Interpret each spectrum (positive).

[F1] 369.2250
  59.0496 [2.57] "C3H7O+"
  67.0545 [1.13]
  93.0698 [1.43] "C7H9+"
  101.0598 [28.61] "C5H9O2+"
  102.0631 [3.56]
  109.1014 [1.34] "C8H13+"
  116.0707 [1.49]
  161.1327 [1.20] "C12H17+"
  246.1101 [15.93]
  369.2249 [100.00] "C18H34NaO6+ precursor"
C18H34NaO6+; most likely C18H34O6 as [M+Na]+. No structure assigned. Another ion of the same compound would help confirm this. tR 3.8 min.

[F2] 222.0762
  113.9640 [9.23]
  130.0654 [16.82] "C9H8N+"
  141.9589 [10.42]
  144.0811 [100.00] "C10H10N+"
  148.0760 [9.14] "C9H10NO+"
  155.9749 [20.09]
  163.1230 [18.40]
  176.0709 [34.79] "C10H10NO2+"
  177.9566 [12.13]
  200.9727 [12.56]
C11H12NO4+; most likely C11H11NO4 as [M+H]+. No structure assigned. tR 2.2 min.

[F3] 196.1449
  89.0598 [4.24]
  95.0604 [100.00] "C5H7N2+"
  96.0444 [18.24] "C5H6NO+"
  96.0638 [5.41]
  97.0761 [9.51] "C5H9N2+"
  112.0871 [53.56] "C5H10N3+"
  150.0551 [22.49]
  178.0864 [10.81]
  178.1340 [17.09] "C10H16N3+"
  196.1449 [52.54] "C10H18N3O+ precursor"
C10H18N3O+; most likely C10H17N3O as [M+H]+. No structure assigned. Class: Fatty Acyls. tR 0.7 min.

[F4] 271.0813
  69.0338 [10.02] "C4H5O+"
  81.0337 [22.61] "C5H5O+"
  95.0493 [8.50] "C6H7O+"
  97.0285 [9.84] "C5H5O2+"
  109.0286 [29.71] "C6H5O2+"
  111.0443 [8.47] "C6H7O2+"
  123.0443 [14.95] "C7H7O2+"
  127.0393 [100.00] "C6H7O3+"
  165.0547 [11.82] "C9H9O3+"
  253.0705 [12.90] "C12H13O6+"
Ion formula C12H15O7+; adduct and structure open. tR 0.6 min.

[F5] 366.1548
  121.0650 [38.18] "C8H9O+"
  122.0683 [2.60]
  123.0442 [82.57] "C7H7O2+"
  124.0477 [6.38]
  149.0599 [100.00] "C9H9O2+"
  150.0632 [10.65]
  164.0705 [2.60]
  167.0705 [6.47] "C9H11O3+"
  180.1021 [2.30]
  210.1130 [4.50] "C11H16NO3+"
C18H24NO7+; most likely C18H20O7 as [M+NH4]+. No structure assigned. tR 3.0 min.

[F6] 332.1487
  86.0966 [4.46] "C5H12N+"
  123.0442 [19.91] "C7H7O2+"
  137.0602 [4.90] "C8H9O2+"
  149.0602 [4.21] "C9H9O2+"
  150.0916 [100.00] "C9H12NO+"
  151.0949 [9.52]
  173.1290 [5.04]
  291.1453 [5.47]
  314.1383 [22.61] "C18H20NO4+"
  332.1484 [14.90] "C18H22NO5+ precursor"
C18H22NO5+; most likely C18H21NO5 as [M+H]+. No structure assigned. tR 2.7 min.

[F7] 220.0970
  60.0449 [17.94] "C2H6NO+"
  86.0965 [13.99]
  107.0493 [16.24] "C7H7O+"
  111.0442 [33.96] "C6H7O2+"
  124.0396 [73.83] "C6H6NO2+"
  132.1023 [14.31]
  173.1288 [12.05]
  174.0917 [14.79] "C11H12NO+"
  202.0867 [14.75] "C12H12NO2+"
  220.0971 [100.00] "C12H14NO3+ precursor"
Ion formula C12H14NO3+; adduct and structure open. tR 0.5 min.

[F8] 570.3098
  70.0655 [71.53] "C4H8N+"
  121.0650 [42.68] "C8H9O+"
  161.1326 [82.13] "C12H17+"
  255.2108 [68.85] "C19H27+"
  353.1783 [56.98] "C19H29O4S+"
  412.3211 [100.00] "C27H42NO2+"
  413.3245 [31.45]
  430.3317 [40.55] "C27H44NO3+"
  510.2896 [67.14] "C27H44NO6S+"
  570.3098 [45.68] "C29H48NO8S+ precursor"
C29H48NO8S+; most likely C29H47NO8S as [M+H]+. No structure assigned. Class: Steroids and steroid derivatives. tR 3.5 min.

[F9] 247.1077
  86.0965 [14.83]
  156.0809 [100.00] "C11H10N+"
  157.0842 [21.68]
  170.0603 [13.68] "C11H8NO+"
  174.0916 [28.22] "C11H12NO+"
  188.0711 [16.17] "C11H10NO2+"
  224.9268 [24.80]
  229.0975 [13.72] "C13H13N2O2+"
  230.0814 [42.55] "C13H12NO3+"
  247.1079 [26.27] "C13H15N2O3+ precursor"
C13H15N2O3+; most likely C13H14N2O3 as [M+H]+. No structure assigned. tR 1.6 min.
Possible structures for C13H14N2O3 [M+H]+ (probability): O=C(O)C1Cc2c([nH]c3ccccc23)C(CO)N1, p=43% | 2-amino-5-(1H-indol-3-yl)-4-oxopentanoic acid, NC(CC(=O)Cc1c[nH]c2ccccc12)C(=O)O, p=4% | not listed, p=53%

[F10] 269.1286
  81.0336 [3.38] "C5H5O+"
  84.0809 [5.14] "C5H10N+"
  86.0964 [4.19]
  136.0759 [6.00] "C8H10NO+"
  144.0812 [12.55] "C10H10N+"
  164.0706 [4.84] "C9H10NO2+"
  178.0862 [3.83] "C10H12NO2+"
  224.0917 [4.83]
  251.1174 [6.91] "C16H15N2O+"
  269.1280 [100.00] "C16H17N2O2+ precursor"
C16H17N2O2+; most likely C16H16N2O2 as [M+H]+. No structure assigned. tR 2.4 min.

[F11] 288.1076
  72.0810 [31.88]
  81.0336 [45.82] "C5H5O+"
  90.9767 [30.50]
  127.0393 [79.03] "C6H7O3+"
  143.1181 [66.05]
  165.0547 [55.38] "C9H9O3+"
  171.1130 [30.54]
  225.0761 [44.47] "C11H13O5+"
  253.0706 [72.96] "C12H13O6+"
  271.0813 [100.00] "C12H15O7+"
Ion formula C12H18NO7+; adduct and structure open. tR 0.9 min.

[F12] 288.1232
  70.0655 [10.06] "C4H8N+"
  81.0336 [10.85] "C5H5O+"
  84.0808 [7.85] "C5H10N+"
  85.0285 [9.63] "C4H5O2+"
  86.0965 [8.87] "C5H12N+"
  109.0286 [10.99] "C6H5O2+"
  127.0393 [28.27] "C6H7O3+"
  144.1022 [8.69]
  229.1100 [15.04] "C14H15NO2+•"
  288.1230 [100.00] "C16H18NO4+ precursor"
Ion formula C16H18NO4+; adduct and structure open. tR 0.6 min.

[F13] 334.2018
  120.0811 [11.21] "C8H10N+"
  123.0442 [17.07] "C7H7O2+"
  149.0599 [12.34] "C9H9O2+"
  168.1384 [12.96] "C10H18NO+"
  194.1546 [7.78] "C12H20NO+"
  210.1128 [100.00] "C11H16NO3+"
  211.1160 [7.54]
  257.1647 [12.04]
  258.1687 [9.70]
  334.2016 [19.15] "C19H28NO4+ precursor"
Ion formula C19H28NO4+; adduct and structure open. tR 3.5 min.

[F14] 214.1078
  70.0655 [17.33] "C4H8N+"
  88.0759 [26.25] "C4H10NO+"
  98.0601 [100.00] "C5H8NO+"
  99.0442 [17.40] "C5H7O2+"
  116.0708 [19.23] "C5H10NO2+"
  141.0185 [12.62] "C6H5O4+"
  151.0755 [12.96] "C9H11O2+"
  168.1021 [14.64] "C9H14NO2+"
  196.0973 [16.87] "C10H14NO3+"
  214.1076 [22.69] "C10H16NO4+ precursor"
C10H16NO4+; most likely C10H15NO4 as [M+H]+. No structure assigned. tR 1.2 min.

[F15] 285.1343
  70.0654 [6.41] "C4H8N+"
  83.0606 [3.11] "C4H7N2+"
  110.0714 [45.78] "C5H8N3+"
  120.0810 [11.72] "C8H10N+"
  166.0612 [14.72] "C7H8N3O2+"
  188.0710 [3.58] "C11H10NO2+"
  212.1184 [26.20] "C13H14N3+"
  257.1393 [10.19] "C14H17N4O+"
  268.1081 [5.99] "C15H14N3O2+"
  285.1348 [100.00] "C15H17N4O2+ precursor"
Ion formula C15H17N4O2+; adduct and structure open. Class: Carboxylic acids and derivatives. tR 0.8 min.
Possible structures (probability): CYCLO(-HIS-PHE), O=C1NC(Cc2cnc[nH]2)C(=O)NC1Cc1ccccc1 as [M+H]+, p=49% | Phe-his, NC(Cc1ccccc1)C(=O)NC(Cc1cnc[nH]1)C(=O)O as [M+H-H2O]+, p=14% | not listed, p=37%

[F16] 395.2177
  70.0655 [9.89] "C4H8N+"
  83.0492 [16.52] "C5H7O+"
  84.0810 [11.55] "C5H10N+"
  111.0442 [100.00] "C6H7O2+"
  122.0966 [11.81] "C8H12N+"
  216.1234 [37.67] "C10H18NO4+"
  219.1495 [12.16] "C13H19N2O+"
  252.1597 [21.48] "C14H22NO3+"
  267.1706 [8.14] "C14H23N2O3+"
  395.2179 [67.58] "C20H31N2O6+ precursor"
C20H31N2O6+; most likely C20H30N2O6 as [M+H]+. No structure assigned. tR 2.1 min.

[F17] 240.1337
  82.0653 [29.98] "C5H8N+"
  162.0914 [22.78] "C10H12NO+"
  163.0754 [17.83] "C10H11O2+"
  180.1021 [8.85] "C10H14NO2+"
  187.0870 [8.24] "C11H11N2O+"
  193.1341 [34.38]
  204.1133 [13.00] "C11H14N3O+"
  222.1237 [100.00] "C11H16N3O2+"
  223.1271 [13.28]
  240.1345 [29.86] "C11H18N3O3+ precursor"
C11H18N3O3+; most likely C11H17N3O3 as [M+H]+. No structure assigned. tR 0.9 min.
Possible structures for C11H17N3O3 [M+H]+ (probability): CC12CC3CNC(=N)NC3(C)C(O)(CC1=O)O2, p=25% | CC12CC3C4NC(=N)NC3(C)C(O)(CC1O4)O2, p=11% | not listed, p=64%

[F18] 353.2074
  122.0602 [21.03] "C7H8NO+"
  138.0918 [33.20] "C8H12NO+"
  140.1074 [15.19] "C8H14NO+"
  150.0552 [46.00] "C8H8NO2+"
  152.0708 [40.41] "C8H10NO2+"
  164.0706 [19.93] "C9H10NO2+"
  184.1336 [29.81] "C10H18NO2+"
  272.1282 [15.87] "C16H18NO3+"
  289.1547 [100.00] "C16H21N2O3+"
  290.1580 [18.23]
Best ion formula, uncertain: C18H29N2O5+. tR 3.2 min.

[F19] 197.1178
  93.0700 [15.99] "C7H9+"
  107.0856 [34.18] "C8H11+"
  125.0028 [20.40]
  133.1015 [30.88] "C10H13+"
  135.1171 [61.28] "C10H15+"
  152.1071 [63.82]
  158.0030 [16.87]
  161.0960 [29.96] "C11H13O+"
  179.1069 [91.16] "C11H15O2+"
  197.1176 [100.00] "C11H17O3+ precursor"
Ion formula C11H17O3+; adduct and structure open. tR 2.9 min.
Possible structures for C11H16O3 [M+H]+ (probability): Loliolide, CC1(C)CC(O)CC2(C)OC(=O)C=C12, p=19% | not listed, p=81%

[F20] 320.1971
  84.0809 [18.14] "C5H10N+"
  86.0966 [13.32] "C5H12N+"
  111.0442 [12.82] "C6H7O2+"
  113.0347 [7.86] "C4H5N2O2+"
  141.1026 [17.54] "C7H13N2O+"
  152.1436 [7.22] "C10H18N+"
  197.1656 [18.79] "C11H21N2O+"
  225.1599 [59.28] "C12H21N2O2+"
  226.1631 [7.34]
  320.1973 [100.00] "C17H26N3O3+ precursor"
Ion formula C17H26N3O3+; adduct and structure open. tR 1.9 min.

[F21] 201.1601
  86.0966 [89.89] "C5H12N+"
  115.9795 [19.64]
  128.1072 [54.44] "C7H14NO+"
  131.9745 [70.75]
  132.9698 [35.50]
  142.1229 [30.18] "C8H16NO+"
  145.1337 [100.00] "C7H17N2O+"
  159.9691 [29.44]
  177.9800 [19.84]
  201.1603 [35.79] "C10H21N2O2+ precursor"
C10H21N2O2+; most likely C10H20N2O2 as [M+H]+. No structure assigned. Class: Carboxylic acids and derivatives. tR 1.4 min.
Possible structures for C10H20N2O2 [M+H]+ (probability): CCC(=O)NCCCCCNC(C)=O (in silico), p=15% | not listed, p=85%

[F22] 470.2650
  55.0547 [13.94] "C4H7+"
  83.0857 [18.92] "C6H11+"
  86.0965 [13.90] "C5H12N+"
  126.0917 [19.06] "C7H12NO+"
  166.0864 [18.91] "C9H12NO2+"
  180.1021 [12.19] "C10H14NO2+"
  301.1548 [10.75] "C17H21N2O3+"
  345.1811 [100.00] "C19H25N2O4+"
  346.1849 [22.07]
  470.2651 [61.28] "C26H36N3O5+ precursor"
Ion formula C26H36N3O5+; adduct and structure open. Possibly formed in the source. tR 3.3 min.

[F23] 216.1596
  69.0702 [11.11] "C5H9+"
  97.0649 [10.50] "C6H9O+"
  135.1171 [27.86] "C10H15+"
  141.0914 [8.22]
  152.1436 [24.49] "C10H18N+"
  153.1275 [14.87] "C10H17O+"
  170.1542 [8.81] "C10H20NO+"
  180.1386 [10.05] "C11H18NO+"
  198.1494 [100.00] "C11H20NO2+"
  199.1528 [16.59]
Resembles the [M+H]+ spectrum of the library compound (CCCC(C)CC(CN)CC(=O)O, m/z 188.1645); the precursor differs by +CO. Formula C11H21NO3, [M+H]+. The link is tentative. tR 3.2 min.

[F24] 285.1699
  69.0702 [19.76] "C5H9+"
  73.0651 [16.10] "C4H9O+"
  115.0755 [100.00] "C6H11O2+"
  119.0858 [48.80] "C9H11+"
  159.1169 [82.71] "C12H15+"
  160.1201 [13.73]
  163.1117 [15.44] "C11H15O+"
  203.1433 [91.02] "C14H19O+"
  204.1467 [15.22]
  221.1536 [20.52] "C14H21O2+"
Ion formula C15H25O5+; adduct and structure open. tR 2.8 min.

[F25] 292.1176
  70.0655 [21.45] "C4H8N+"
  81.0337 [15.03] "C5H5O+"
  84.0809 [12.11] "C5H10N+"
  87.0441 [24.52] "C4H7O2+"
  114.0550 [19.35] "C5H8NO2+"
  116.0709 [10.97] "C5H10NO2+"
  130.0865 [10.19] "C6H12NO2+"
  188.0710 [32.37] "C11H10NO2+"
  206.0815 [21.62] "C11H12NO3+"
  292.1173 [100.00] "C15H18NO5+ precursor"
Best ion formula, uncertain: C15H18NO5+. tR 0.8 min.

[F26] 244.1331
  57.0703 [2.28] "C4H9+"
  70.0654 [4.24] "C4H8N+"
  86.0965 [6.64] "C5H12N+"
  102.0915 [5.11] "C5H12NO+"
  120.0810 [3.15] "C8H10N+"
  149.1075 [7.17]
  189.8161 [2.03]
  221.9306 [2.50]
  229.1099 [17.83] "C14H15NO2+•"
  244.1333 [100.00] "C15H18NO2+ precursor"
Ion formula C15H18NO2+; adduct and structure open. tR 1.5 min.
Possible structures for C15H17NO2 [M+H]+ (probability): 4-methoxy-N-(4-methoxyphenyl)-N-methylaniline, COc1ccc(N(C)c2ccc(OC)cc2)cc1, p=11% | not listed, p=89%

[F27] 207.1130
  81.0336 [3.36] "C5H5O+"
  84.9598 [3.01]
  108.0445 [3.09] "C6H6NO+"
  108.0809 [6.87] "C7H10N+"
  148.0759 [3.53] "C9H10NO+"
  161.1074 [4.26] "C10H13N2+"
  162.0913 [2.84] "C10H12NO+"
  184.9698 [6.22]
  190.0865 [3.03] "C11H12NO2+"
  207.1131 [100.00] "C11H15N2O2+ precursor"
Ion formula C11H15N2O2+; adduct and structure open. tR 0.7 min.

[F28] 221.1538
  69.0702 [31.84] "C5H9+"
  73.0651 [32.67] "C4H9O+"
  90.9767 [10.54]
  97.0649 [12.92] "C6H9O+"
  115.0755 [55.03] "C6H11O2+"
  119.0857 [67.58] "C9H11+"
  159.1169 [100.00] "C12H15+"
  160.1202 [13.98]
  161.1326 [29.20] "C12H17+"
  203.1433 [15.06] "C14H19O+"
Ion formula C14H21O2+; adduct and structure open. tR 2.8 min.

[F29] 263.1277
  72.0811 [5.11]
  149.0599 [3.64]
  161.0598 [13.26] "C10H9O2+"
  191.0707 [7.23] "C11H11O3+"
  203.0706 [2.65]
  203.1072 [100.00] "C13H15O2+"
  204.1104 [15.99]
  206.0578 [2.67]
  245.1169 [4.39] "C15H17O3+"
  263.1276 [5.19] "C15H19O4+ precursor"
Ion formula C15H19O4+; adduct and structure open. tR 3.3 min.

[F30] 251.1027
  86.0965 [7.32]
  122.0274 [31.71]
  164.0379 [20.40]
  203.0816 [7.97] "C11H11N2O2+"
  205.0971 [11.76] "C11H13N2O2+"
  207.0767 [33.25] "C10H11N2O3+"
  233.0922 [61.33] "C12H13N2O3+"
  234.0963 [11.89]
  235.1441 [30.20]
  251.1028 [100.00] "C12H15N2O4+ precursor"
Ion formula C12H15N2O4+; adduct and structure open. tR 1.8 min.

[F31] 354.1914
  70.0655 [12.55] "C4H8N+"
  84.0809 [10.29] "C5H10N+"
  86.0965 [8.48] "C5H12N+"
  95.0492 [8.49] "C6H7O+"
  121.0650 [100.00] "C8H9O+"
  122.0684 [11.93]
  137.0602 [8.08] "C8H9O2+"
  138.0918 [31.32] "C8H12NO+"
  248.1283 [8.46] "C14H18NO3+"
  336.1803 [8.54] "C18H26NO5+"
C18H28NO6+; most likely C18H27NO6 as [M+H]+. No structure assigned. Class: Phenols. tR 2.3 min.

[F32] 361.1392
  70.0655 [11.60] "C4H8N+"
  72.0811 [9.99] "C4H10N+"
  83.0493 [7.78] "C5H7O+"
  86.0965 [14.65] "C5H12N+"
  111.0442 [15.88] "C6H7O2+"
  167.0817 [100.00] "C8H11N2O2+"
  168.0850 [8.48]
  168.1022 [26.44] "C9H14NO2+"
  287.1395 [27.05] "C16H19N2O3+"
  361.1404 [20.01] "C18H21N2O6+ precursor"
C18H21N2O6+; most likely C18H20N2O6 as [M+H]+. No structure assigned. tR 2.1 min.

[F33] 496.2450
  70.0655 [17.20] "C4H8N+"
  72.0811 [52.34] "C4H10N+"
  84.0809 [27.29] "C5H10N+"
  86.0966 [18.23] "C5H12N+"
  112.1122 [81.79] "C7H14N+"
  129.1389 [49.98] "C7H17N2+"
  323.0914 [18.13] "C19H15O5+"
  425.1715 [41.50] "C23H25N2O6+"
  479.2181 [11.72] "C27H31N2O6+"
  496.2436 [100.00] "C27H34N3O6+ precursor"
C27H34N3O6+; most likely C27H33N3O6 as [M+H]+. No structure assigned. tR 2.5 min.

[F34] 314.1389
  70.0655 [8.02] "C4H8N+"
  84.0810 [8.89] "C5H10N+"
  86.0965 [29.30] "C5H12N+"
  116.0709 [6.04] "C5H10NO2+"
  123.0443 [19.62] "C7H7O2+"
  150.0915 [100.00] "C9H12NO+"
  151.0950 [15.58]
  157.1339 [5.71]
  184.1088 [7.21]
  314.1385 [44.92] "C18H20NO4+ precursor"
Ion formula C18H20NO4+; adduct and structure open. tR 2.7 min.
Possible structures for C18H21NO5 [M+H-H2O]+ (probability): CN(CC(O)c1ccc(O)cc1)C(=O)CCc1ccc(O)c(O)c1 (in silico), p=12% | CNCC(O)c1ccc(OC(=O)CCc2ccc(O)c(O)c2)cc1 (in silico), p=3% | not listed, p=85%

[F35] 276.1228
  81.0337 [12.08] "C5H5O+"
  84.0809 [6.42] "C5H10N+"
  111.0444 [6.65] "C6H7O2+"
  136.0762 [12.39] "C8H10NO+"
  230.1039 [6.55]
  230.1166 [6.83]
  253.8806 [8.17]
  258.1123 [38.35] "C15H16NO3+"
  258.1349 [8.41]
  276.1231 [100.00] "C15H18NO4+ precursor"
Ion formula C15H18NO4+; adduct and structure open. tR 1.4 min.
Possible structures for C15H17NO4 [M+H]+ (probability): Dubinidine, COc1c2c(nc3ccccc13)OC(C(C)(O)CO)C2, p=13% | not listed, p=87%

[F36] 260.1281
  70.0654 [22.38] "C4H8N+"
  86.0602 [9.12] "C4H8NO+"
  89.9860 [5.62]
  110.0149 [6.07]
  124.9625 [5.53]
  135.0859 [6.56]
  136.0761 [21.68] "C8H10NO+"
  213.8990 [5.87]
  214.1230 [8.04] "C14H16NO+"
  260.1282 [100.00] "C15H18NO3+ precursor"
Ion formula C15H18NO3+; adduct and structure open. tR 1.7 min.

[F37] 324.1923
  70.0654 [18.02] "C4H8N+"
  84.0809 [21.68] "C5H10N+"
  122.0604 [13.60] "C7H8NO+"
  138.0916 [18.90] "C8H12NO+"
  150.0553 [20.67] "C8H8NO2+"
  152.0709 [35.21] "C8H10NO2+"
  164.0706 [12.72] "C9H10NO2+"
  181.0974 [100.00] "C9H13N2O2+"
  289.1547 [65.48] "C16H21N2O3+"
  307.1662 [15.65] "C16H23N2O4+"
Ion formula C16H26N3O4+; adduct and structure open. tR 2.3 min.

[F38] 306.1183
  69.0338 [10.88] "C4H5O+"
  81.0336 [6.97] "C5H5O+"
  85.0285 [42.94] "C4H5O2+"
  97.0285 [9.79] "C5H5O2+"
  99.0440 [4.38] "C5H7O2+"
  109.0286 [22.53] "C6H5O2+"
  127.0393 [100.00] "C6H7O3+"
  128.0424 [5.73]
  145.0498 [25.63] "C6H9O4+"
  253.0709 [6.52] "C12H13O6+"
Ion formula C12H20NO8+; adduct and structure open. Class: Organooxygen compounds. tR 0.6 min.

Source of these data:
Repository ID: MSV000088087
